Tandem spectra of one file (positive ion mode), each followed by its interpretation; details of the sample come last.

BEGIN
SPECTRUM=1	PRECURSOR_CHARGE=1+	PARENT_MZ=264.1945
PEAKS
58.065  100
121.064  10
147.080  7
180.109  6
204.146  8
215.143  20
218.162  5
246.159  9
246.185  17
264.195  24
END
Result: Likely formula C16H25NO2 ([M+H]+, ion C16H26NO2+). Likely class: Phenol ethers. (p = 0.95). Observed at 849 s.
Peaks: 58.065 = C3H8N+ | 121.064 = C8H9O+ | 147.080 = C10H11O+ | 215.143 = C15H19O+ (loss of CH7NO) | 246.185 = C16H24NO+ (loss of H2O) | 264.195 = C16H26NO2+ precursor
Chance of each structure for C16H25NO2 [M+H]+: N-Desmethylvenlafaxine, CNCC(c1ccc(OC)cc1)C1(O)CCCCC1, p=30% | COc1ccc(C(CN(C)C)C2(O)CCCC2)cc1, p=16% | something else, p=54%

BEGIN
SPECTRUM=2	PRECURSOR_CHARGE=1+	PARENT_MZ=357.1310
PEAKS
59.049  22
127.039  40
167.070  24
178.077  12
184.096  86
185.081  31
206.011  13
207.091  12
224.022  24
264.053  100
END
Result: Putatively topiramate (C12H21NO8S, [M+NH4]+): CC1(C)OC2COC3(COS(N)(=O)=O)OC(C)(C)OC3C2O1 Regioisomers cannot be ruled out by MS2. Observed at 854 s.
Peaks: 59.049 = C3H7O+ | 127.039 = C6H7O3+ | 167.070 = C9H11O3+ | 184.096 = C9H14NO3+ | 185.081 = C9H13O4+ | 224.022 = C6H10NO6S+ | 264.053 = C9H14NO6S+ (loss of C3H11NO2)

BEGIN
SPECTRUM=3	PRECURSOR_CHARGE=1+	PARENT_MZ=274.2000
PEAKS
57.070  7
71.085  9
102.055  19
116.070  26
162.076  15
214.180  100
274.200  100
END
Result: Likely formula C14H27NO4 ([M+H]+, ion C14H28NO4+). (p = 0.97). Observed at 855 s.
Peaks: 57.070 = C4H9+ | 71.085 = C5H11+ | 102.055 = C4H8NO2+ | 116.070 = C5H10NO2+ | 162.076 = C6H12NO4+ | 214.180 = C12H24NO2+ (loss of C2H4O2) | 274.200 = C14H28NO4+ precursor
Chance of each structure for C14H27NO4 [M+H]+: 3-[2-carboxyethyl(octyl)amino]propanoic acid, CCCCCCCCN(CCC(=O)O)CCC(=O)O, p=36% | 3-[2-carboxyethyl(2-ethylhexyl)amino]propanoic acid, CCCCC(CC)CN(CCC(=O)O)CCC(=O)O, p=18% | something else, p=46%

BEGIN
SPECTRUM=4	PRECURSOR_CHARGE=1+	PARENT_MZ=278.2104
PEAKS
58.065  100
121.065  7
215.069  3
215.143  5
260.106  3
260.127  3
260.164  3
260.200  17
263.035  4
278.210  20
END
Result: Putatively Venlafaxine (C17H27NO2, [M+H]+): OC1(C(CN(C)C)c2ccc(OC)cc2)CCCCC1 The spectrum does not separate it from Zenidolol (Cc1ccc(OCC(O)C(C)NC(C)C)c2c1CCC2). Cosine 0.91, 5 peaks. Observed at 856 s.
Peaks: 58.065 = C3H8N+ | 121.065 = C8H9O+ | 215.143 = C15H19O+ (loss of C2H9NO) | 260.200 = C17H26NO+ (loss of H2O) | 278.210 = C17H28NO2+ precursor

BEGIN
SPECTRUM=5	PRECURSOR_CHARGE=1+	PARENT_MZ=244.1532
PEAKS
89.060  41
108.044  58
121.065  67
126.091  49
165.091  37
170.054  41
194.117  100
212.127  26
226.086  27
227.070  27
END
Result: Ion formula C12H22NO4+; adduct and structure open. (p = 0.91). Observed at 856 s.
Peaks: 89.060 = C4H9O2+ | 121.065 = C8H9O+ | 165.091 = C10H13O2+ (loss of C2H9NO2) | 194.117 = C11H16NO2+ (loss of CH6O2) | 212.127 = C11H18NO3+ (loss of CH4O)

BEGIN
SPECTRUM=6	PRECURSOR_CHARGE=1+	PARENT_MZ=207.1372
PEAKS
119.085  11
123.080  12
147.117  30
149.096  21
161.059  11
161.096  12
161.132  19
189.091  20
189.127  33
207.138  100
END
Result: Likely formula C13H18O2 ([M+H]+, ion C13H19O2+). (p = 0.76). Observed at 857 s.
Peaks: 119.085 = C9H11+ (loss of C4H8O2) | 123.080 = C8H11O+ (loss of C5H8O) | 147.117 = C11H15+ (loss of C2H4O2) | 149.096 = C10H13O+ (loss of C3H6O) | 161.096 = C11H13O+ (loss of C2H6O) | 161.132 = C12H17+ (loss of CH2O2) | 189.127 = C13H17O+ (loss of H2O) | 207.138 = C13H19O2+ precursor
Chance of each structure for C13H18O2 [M+H]+: 4-Oxo-b-ionone, CC(=O)C=CC1=C(C)C(=O)CCC1(C)C, p=7% | CC1=CCC2(O1)C(C)=CC(=O)CC2(C)C, p=6% | 3,5,5-trimethyl-4-[(E)-3-oxobut-1-enyl]cyclohex-3-en-1-one, CC(=O)C=CC1=C(C)CC(=O)CC1(C)C, p=5% | something else, p=82%

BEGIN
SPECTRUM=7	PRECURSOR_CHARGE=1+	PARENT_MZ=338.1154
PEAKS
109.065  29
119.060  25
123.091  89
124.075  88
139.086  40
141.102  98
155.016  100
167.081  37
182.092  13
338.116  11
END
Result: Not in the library, but it fragments like Gliclazide (Cc1ccc(S(=O)(=O)NC(=O)NN2CC3CCCC3C2)cc1) offset by +13.9793 = +O -H2. That gives C15H19N3O4S ([M+H]+). Treat the relationship as a lead only. Observed at 857 s.
Peaks: 109.065 = C7H9O+ | 119.060 = C7H7N2+ | 124.075 = C7H10NO+ | 139.086 = C7H11N2O+ | 141.102 = C7H13N2O+ | 155.016 = C7H7O2S+ | 167.081 = C8H11N2O2+ | 182.092 = C8H12N3O2+ | 338.116 = C15H20N3O4S+ precursor

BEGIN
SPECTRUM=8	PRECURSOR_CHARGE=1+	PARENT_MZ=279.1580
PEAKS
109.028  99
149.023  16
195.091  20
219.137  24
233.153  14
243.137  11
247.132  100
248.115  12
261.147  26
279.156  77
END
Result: No annotation. Observed at 859 s.

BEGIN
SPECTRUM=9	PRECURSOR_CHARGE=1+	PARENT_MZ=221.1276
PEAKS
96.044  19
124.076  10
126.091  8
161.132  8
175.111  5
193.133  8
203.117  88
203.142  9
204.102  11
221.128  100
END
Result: Likely formula C12H16N2O2 ([M+H]+, ion C12H17N2O2+). (p = 0.87). Observed at 860 s.
Peaks: 96.044 = C5H6NO+ | 124.076 = C7H10NO+ (loss of C5H7NO) | 126.091 = C7H12NO+ (loss of C5H5NO) | 193.133 = C11H17N2O+ (loss of CO) | 203.117 = C12H15N2O+ (loss of H2O) | 204.102 = C12H14NO2+ (loss of NH3) | 221.128 = C12H17N2O2+ precursor

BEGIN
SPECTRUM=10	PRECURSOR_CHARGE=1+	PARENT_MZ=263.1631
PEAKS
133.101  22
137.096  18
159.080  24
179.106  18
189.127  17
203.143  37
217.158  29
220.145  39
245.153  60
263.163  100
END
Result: Ion formula C16H23O3+; adduct and structure open. (p = 1.00). Observed at 861 s.
Peaks: 133.101 = C10H13+ | 137.096 = C9H13O+ | 159.080 = C11H11O+ | 179.106 = C11H15O2+ (loss of C5H8O) | 189.127 = C13H17O+ (loss of C3H6O2) | 203.143 = C14H19O+ (loss of C2H4O2) | 217.158 = C15H21O+ (loss of CH2O2) | 220.145 = C14H20O2+• | 245.153 = C16H21O2+ (loss of H2O) | 263.163 = C16H23O3+ precursor

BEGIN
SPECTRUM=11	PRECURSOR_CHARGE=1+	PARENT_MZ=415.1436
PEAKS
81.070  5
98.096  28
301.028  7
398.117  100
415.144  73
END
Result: Best structure, with high confidence: flecainide, O=C(NCC1CCCCN1)c1cc(OCC(F)(F)F)ccc1OCC(F)(F)F (C17H20F6N2O3, [M+H]+). (p = 0.95). Observed at 862 s.
Peaks: 81.070 = C6H9+ | 98.096 = C6H12N+ (piece *CC1CCCCN1) | 301.028 = C11H7F6O3+ (piece *C(=O)c1cc(OCC(F)(F)F)ccc1OCC(F)(F)F) | 398.117 = C17H18F6NO3+ (loss of NH3) | 415.144 = C17H21F6N2O3+ precursor
Chance of each structure for C17H20F6N2O3 [M+H]+: flecainide, O=C(NCC1CCCCN1)c1cc(OCC(F)(F)F)ccc1OCC(F)(F)F, p=95% | something else, p=5%

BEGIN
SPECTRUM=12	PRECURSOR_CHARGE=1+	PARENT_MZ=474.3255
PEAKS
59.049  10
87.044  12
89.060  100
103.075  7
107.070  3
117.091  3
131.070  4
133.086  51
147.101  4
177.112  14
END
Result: Likely formula C21H44O10 ([M+NH4]+, ion C21H48NO10+). (p = 0.99). Observed at 864 s.
Peaks: 59.049 = C3H7O+ | 87.044 = C4H7O2+ | 89.060 = C4H9O2+ | 103.075 = C5H11O2+ | 131.070 = C6H11O3+ | 133.086 = C6H13O3+ | 177.112 = C8H17O4+
Chance of each structure for C21H44O10 [M+NH4]+: CCOCCOCCOCCOCCOCCOCCOCCOCCOCCOC, p=12% | something else, p=88%

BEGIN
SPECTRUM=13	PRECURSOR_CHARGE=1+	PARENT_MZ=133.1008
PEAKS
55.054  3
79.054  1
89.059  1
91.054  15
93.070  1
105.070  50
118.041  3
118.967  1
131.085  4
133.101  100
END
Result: Ion formula C10H13+; adduct and structure open. (p = 1.00). Observed at 864 s.
Peaks: 55.054 = C4H7+ (loss of C6H6) | 91.054 = C7H7+ (loss of C3H6) | 105.070 = C8H9+ (loss of C2H4) | 133.101 = C10H13+ precursor

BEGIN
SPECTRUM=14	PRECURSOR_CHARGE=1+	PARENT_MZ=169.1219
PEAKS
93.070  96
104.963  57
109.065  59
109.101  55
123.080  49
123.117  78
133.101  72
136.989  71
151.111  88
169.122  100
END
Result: Ion formula C10H17O2+; adduct and structure open. (p = 1.00). Observed at 866 s.
Peaks: 93.070 = C7H9+ (loss of C3H8O2) | 109.065 = C7H9O+ (loss of C3H8O) | 109.101 = C8H13+ (loss of C2H4O2) | 123.080 = C8H11O+ (loss of C2H6O) | 123.117 = C9H15+ (loss of CH2O2) | 133.101 = C10H13+ (loss of 2 H2O) | 151.111 = C10H15O+ (loss of H2O) | 169.122 = C10H17O2+ precursor

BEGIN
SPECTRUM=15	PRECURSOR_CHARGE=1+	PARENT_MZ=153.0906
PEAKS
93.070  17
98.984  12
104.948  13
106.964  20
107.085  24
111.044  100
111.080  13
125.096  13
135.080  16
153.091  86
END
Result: Ion formula C9H13O2+; adduct and structure open. (p = 0.99). Observed at 866 s.
Peaks: 93.070 = C7H9+ (loss of C2H4O2) | 107.085 = C8H11+ (loss of CH2O2) | 111.044 = C6H7O2+ (loss of C3H6) | 111.080 = C7H11O+ (loss of C2H2O) | 125.096 = C8H13O+ (loss of CO) | 135.080 = C9H11O+ (loss of H2O) | 153.091 = C9H13O2+ precursor

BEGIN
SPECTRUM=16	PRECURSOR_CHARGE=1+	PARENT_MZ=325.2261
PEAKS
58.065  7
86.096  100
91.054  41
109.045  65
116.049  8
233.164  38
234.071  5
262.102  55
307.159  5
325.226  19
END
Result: Best structure, with high confidence: Denatonium, CC[N+](CC)(CC(=O)Nc1c(C)cccc1C)Cc1ccccc1 (C21H29N2O, [M]+). Likely class: Carboxylic acids and derivatives. (p = 0.96). Observed at 873 s.
Peaks: 58.065 = C3H8N+ | 86.096 = C5H12N+ | 91.054 = C7H7+ benzyl/tropylium | 116.049 = C8H6N+ | 233.164 = C14H21N2O+ (loss of C7H8) | 325.226 = C21H29N2O+ precursor
Chance of each structure for C21H29N2O [M]+: Denatonium, CC[N+](CC)(CC(=O)Nc1c(C)cccc1C)Cc1ccccc1, p=96% | something else, p=4%

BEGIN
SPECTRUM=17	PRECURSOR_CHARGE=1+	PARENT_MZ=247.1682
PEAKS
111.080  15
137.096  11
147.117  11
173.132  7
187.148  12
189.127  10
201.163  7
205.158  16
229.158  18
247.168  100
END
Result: Ion formula C16H23O2+; adduct and structure open. (p = 1.00). Observed at 873 s.
Peaks: 111.080 = C7H11O+ | 137.096 = C9H13O+ | 147.117 = C11H15+ | 173.132 = C13H17+ (loss of C3H6O2) | 187.148 = C14H19+ (loss of C2H4O2) | 189.127 = C13H17O+ (loss of C3H6O) | 201.163 = C15H21+ (loss of CH2O2) | 205.158 = C14H21O+ (loss of C2H2O) | 229.158 = C16H21O+ (loss of H2O) | 247.168 = C16H23O2+ precursor

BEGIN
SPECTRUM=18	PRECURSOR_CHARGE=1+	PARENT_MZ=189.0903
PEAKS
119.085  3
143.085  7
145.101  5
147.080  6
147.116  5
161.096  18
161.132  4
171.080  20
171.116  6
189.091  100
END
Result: Ion formula C12H13O2+; adduct and structure open. (p = 0.99). Observed at 875 s.
Peaks: 119.085 = C9H11+ (loss of C3H2O2) | 143.085 = C11H11+ (loss of CH2O2) | 145.101 = C11H13+ (loss of CO2) | 147.080 = C10H11O+ (loss of C2H2O) | 161.096 = C11H13O+ (loss of CO) | 171.080 = C12H11O+ (loss of H2O) | 189.091 = C12H13O2+ precursor

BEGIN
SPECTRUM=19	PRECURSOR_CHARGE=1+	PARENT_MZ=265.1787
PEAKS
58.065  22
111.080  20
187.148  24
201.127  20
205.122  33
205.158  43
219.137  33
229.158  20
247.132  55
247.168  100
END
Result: Ion formula C16H25O3+; adduct and structure open. (p = 0.99). Observed at 876 s.
Peaks: 111.080 = C7H11O+ | 187.148 = C14H19+ (loss of C2H6O3) | 201.127 = C14H17O+ (loss of C2H8O2) | 205.122 = C13H17O2+ (loss of C3H8O) | 205.158 = C14H21O+ (loss of C2H4O2) | 219.137 = C14H19O2+ (loss of C2H6O) | 229.158 = C16H21O+ (loss of 2 H2O) | 247.168 = C16H23O2+ (loss of H2O)

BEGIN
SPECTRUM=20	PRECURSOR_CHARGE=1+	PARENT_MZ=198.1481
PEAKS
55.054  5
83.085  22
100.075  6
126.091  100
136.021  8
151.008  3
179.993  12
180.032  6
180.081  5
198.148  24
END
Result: Ion formula C11H20NO2+; adduct and structure open. (p = 1.00). Observed at 878 s.
Peaks: 55.054 = C4H7+ | 83.085 = C6H11+ | 100.075 = C5H10NO+ (loss of C6H10O) | 126.091 = C7H12NO+ (loss of C4H8O) | 198.148 = C11H20NO2+ precursor

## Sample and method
Acquired on: Q Exactive HF
Sample: setting: river, Luxembourg monitoring; method: LC-HRMS Q Exactive HF, positive mode; extract: solid-phase extraction (HLB disk), acetonitrile/water 10:90; material: river surface water
Data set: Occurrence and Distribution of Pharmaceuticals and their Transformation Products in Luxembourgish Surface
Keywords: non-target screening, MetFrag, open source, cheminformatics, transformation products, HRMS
